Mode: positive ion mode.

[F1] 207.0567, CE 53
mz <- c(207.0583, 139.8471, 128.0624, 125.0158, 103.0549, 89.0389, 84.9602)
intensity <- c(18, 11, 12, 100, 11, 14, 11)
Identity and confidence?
Best ion formula, uncertain: C12H12ClO+. It comes off at 21.3 min.
Peaks: 207.0583 C12H12ClO+ (precursor) | 128.0624 C10H8+• | 125.0158 C7H6Cl+ (loss of C5H6O) | 103.0549 C8H7+ | 89.0389 C7H5+

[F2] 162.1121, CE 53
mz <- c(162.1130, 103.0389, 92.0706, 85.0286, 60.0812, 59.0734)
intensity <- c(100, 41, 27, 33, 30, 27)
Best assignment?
The ion is C7H16NO3+. It comes off at 20.8 min.
Peaks: 162.1130 C7H16NO3+ (precursor) | 103.0389 C4H7O3+ (loss of C3H9N) | 92.0706 C3H10NO2+ (loss of C4H6O) | 85.0286 C4H5O2+ (loss of C3H11NO) | 60.0812 C3H10N+

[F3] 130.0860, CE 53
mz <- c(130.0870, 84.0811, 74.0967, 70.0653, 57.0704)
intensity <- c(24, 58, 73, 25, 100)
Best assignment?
C6H12NO2+; most likely C6H11NO2 as [M+H]+. No structure assigned. It comes off at 21.2 min.
Peaks: 130.0870 C6H12NO2+ (precursor) | 84.0811 C5H10N+ (loss of CH2O2) | 74.0967 C4H12N+ (loss of C2O2) | 70.0653 C4H8N+ (loss of C2H4O2) | 57.0704 C4H9+ (loss of C2H3NO2)
Structure candidates for C6H11NO2 [M+H]+, most likely first: 2-iminohexanoic acid, CCCCC(=N)C(=O)O, p=4% | 2-imino-3-methylpentanoic acid, CCC(C)C(=N)C(=O)O, p=4% | Pipecolic acid, O=C(O)C1CCCCN1, p=3% | not listed, p=89%

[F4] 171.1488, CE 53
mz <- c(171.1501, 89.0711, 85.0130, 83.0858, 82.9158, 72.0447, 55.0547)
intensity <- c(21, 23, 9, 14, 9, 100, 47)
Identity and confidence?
C9H19N2O+; most likely C9H18N2O as [M+H]+. No structure assigned. It comes off at 21.3 min.
Peaks: 171.1501 C9H19N2O+ (precursor) | 89.0711 C3H9N2O+ (loss of C6H10) | 83.0858 C6H11+ (loss of C3H8N2O) | 72.0447 C3H6NO+ (loss of C6H13N) | 55.0547 C4H7+
Structure candidates for C9H18N2O [M+H]+, most likely first: 3-Cyclohexyl-1,1-dimethylurea, CN(C)C(=O)NC1CCCCC1, p=40% | not listed, p=60%

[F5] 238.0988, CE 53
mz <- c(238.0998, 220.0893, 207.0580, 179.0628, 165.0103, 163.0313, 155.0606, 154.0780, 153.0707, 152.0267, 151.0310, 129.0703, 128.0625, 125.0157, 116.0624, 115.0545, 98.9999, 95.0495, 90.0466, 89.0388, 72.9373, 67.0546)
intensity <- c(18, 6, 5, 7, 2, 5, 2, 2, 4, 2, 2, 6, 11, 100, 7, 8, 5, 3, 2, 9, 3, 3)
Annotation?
Level 2: Ketamine | C13H16ClNO | [M+H]+ | CNC1(c2ccccc2Cl)CCCCC1=O. It comes off at 21.0 min.
Peaks: 238.0998 C13H17ClNO+ (precursor) | 165.0103 C9H6ClO+ (loss of C4H11N) | 163.0313 C10H8Cl+ (loss of C3H9NO) | 152.0267 C8H7ClN+ (loss of C5H10O) | 151.0310 C9H8Cl+ (loss of C4H9NO) | 129.0703 C10H9+ | 128.0625 C10H8+• | 125.0157 C7H6Cl+ chlorobenzyl | 115.0545 C9H7+ | 98.9999 C5H4Cl+ | 89.0388 C7H5+ | 67.0546 C5H7+

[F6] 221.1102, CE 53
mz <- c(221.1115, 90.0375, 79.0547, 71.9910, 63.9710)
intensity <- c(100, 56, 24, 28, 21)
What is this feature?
Xylazine, Cc1cccc(C)c1NC1=NCCCS1; C12H16N2S, [M+H]+. No standard was run. It comes off at 21.2 min.
Peaks: 221.1115 C12H17N2S+ (precursor) | 90.0375 C3H8NS+ | 79.0547 C6H7+ | 71.9910 C2H2NS+
Structure candidates for C12H16N2S [M+H]+, most likely first: Xylazine, Cc1cccc(C)c1NC1=NCCCS1, p=96% | not listed, p=4%

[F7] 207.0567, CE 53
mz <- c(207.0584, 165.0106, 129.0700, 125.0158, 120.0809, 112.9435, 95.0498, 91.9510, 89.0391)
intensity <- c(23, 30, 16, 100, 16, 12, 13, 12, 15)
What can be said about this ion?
The ion is best explained as C12H12ClO+. It comes off at 20.9 min.
Peaks: 207.0584 C12H12ClO+ (precursor) | 165.0106 C9H6ClO+ (loss of C3H6) | 129.0700 C10H9+ (loss of C2H3ClO) | 125.0158 C7H6Cl+ (loss of C5H6O) | 95.0498 C6H7O+ | 89.0391 C7H5+

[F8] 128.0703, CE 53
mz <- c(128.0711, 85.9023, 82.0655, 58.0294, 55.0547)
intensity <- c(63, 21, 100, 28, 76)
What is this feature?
The ion is C6H10NO2+. It comes off at 20.9 min.
Peaks: 128.0711 C6H10NO2+ (precursor) | 82.0655 C5H8N+ (loss of CH2O2) | 58.0294 C2H4NO+ (loss of C4H6O) | 55.0547 C4H7+ (loss of C2H3NO2)
Structure candidates for C6H9NO2 [M+H]+, most likely first: 2,3,4,5-tetrahydropyridine-2-carboxylic acid, O=C(O)C1CCCC=N1, p=20% | 4-Methylene-proline, C=C1CNC(C(=O)O)C1, p=10% | Baikiain, O=C(O)C1CC=CCN1, p=4% | not listed, p=66%

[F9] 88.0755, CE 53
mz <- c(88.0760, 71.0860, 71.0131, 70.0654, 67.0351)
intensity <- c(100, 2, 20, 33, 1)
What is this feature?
C4H10NO+; most likely C4H9NO as [M+H]+. No structure assigned. It comes off at 21.2 min.
Peaks: 88.0760 C4H10NO+ (precursor) | 70.0654 C4H8N+ (loss of H2O)
Structure candidates for C4H9NO [M+H]+, most likely first: 2-(1-Aziridinyl)ethanol, OCCN1CC1, p=17% | pyrrolidin-3-ol, OC1CCNC1, p=6% | 3-aminobutan-2-one, CC(=O)C(C)N, p=5% | not listed, p=72%

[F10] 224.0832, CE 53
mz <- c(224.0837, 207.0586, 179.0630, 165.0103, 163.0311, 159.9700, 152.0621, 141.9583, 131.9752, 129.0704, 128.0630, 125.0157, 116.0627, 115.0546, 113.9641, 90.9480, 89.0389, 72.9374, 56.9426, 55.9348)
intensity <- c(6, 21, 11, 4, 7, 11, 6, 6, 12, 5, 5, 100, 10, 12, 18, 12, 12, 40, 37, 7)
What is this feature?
The ion is C12H15ClNO+. It comes off at 20.9 min.
Peaks: 224.0837 C12H15ClNO+ (precursor) | 207.0586 C12H12ClO+ (loss of NH3) | 179.0630 C11H12Cl+ (loss of CH3NO) | 165.0103 C9H6ClO+ (loss of C3H9N) | 163.0311 C10H8Cl+ (loss of C2H7NO) | 129.0704 C10H9+ (loss of C2H6ClNO) | 125.0157 C7H6Cl+ (loss of C5H9NO) | 116.0627 C9H8+• | 115.0546 C9H7+ | 89.0389 C7H5+

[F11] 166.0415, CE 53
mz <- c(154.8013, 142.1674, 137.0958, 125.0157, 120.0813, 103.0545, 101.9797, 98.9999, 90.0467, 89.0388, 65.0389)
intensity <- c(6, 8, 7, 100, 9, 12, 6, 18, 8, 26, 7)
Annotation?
The ion is C9H9ClN+. It comes off at 21.1 min.
Peaks: 125.0157 C7H6Cl+ (loss of C2H3N) | 103.0545 C8H7+ (loss of CH2ClN) | 98.9999 C5H4Cl+ (loss of C4H5N) | 89.0388 C7H5+ (loss of C2H4ClN) | 65.0389 C5H5+

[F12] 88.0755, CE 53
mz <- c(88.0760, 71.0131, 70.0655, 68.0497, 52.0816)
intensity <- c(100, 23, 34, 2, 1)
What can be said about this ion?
C4H10NO+; most likely C4H9NO as [M+H]+. No structure assigned. It comes off at 20.8 min.
Peaks: 88.0760 C4H10NO+ (precursor) | 70.0655 C4H8N+ (loss of H2O)
Structure candidates for C4H9NO [M+H]+, most likely first: 2-(1-Aziridinyl)ethanol, OCCN1CC1, p=17% | pyrrolidin-3-ol, OC1CCNC1, p=6% | Morpholine, C1COCCN1, p=6% | 3-aminobutan-2-one, CC(=O)C(C)N, p=4% | not listed, p=67%

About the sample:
Organism or sample type: Rattus norvegicus
Instrument: Thermo Q Exactive Orbitrap
Study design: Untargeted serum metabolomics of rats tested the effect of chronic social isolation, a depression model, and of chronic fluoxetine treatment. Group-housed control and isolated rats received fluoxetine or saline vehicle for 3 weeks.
Time: 3 weeks treatment
Material: serum
Treatment: vehicle (saline)
Health: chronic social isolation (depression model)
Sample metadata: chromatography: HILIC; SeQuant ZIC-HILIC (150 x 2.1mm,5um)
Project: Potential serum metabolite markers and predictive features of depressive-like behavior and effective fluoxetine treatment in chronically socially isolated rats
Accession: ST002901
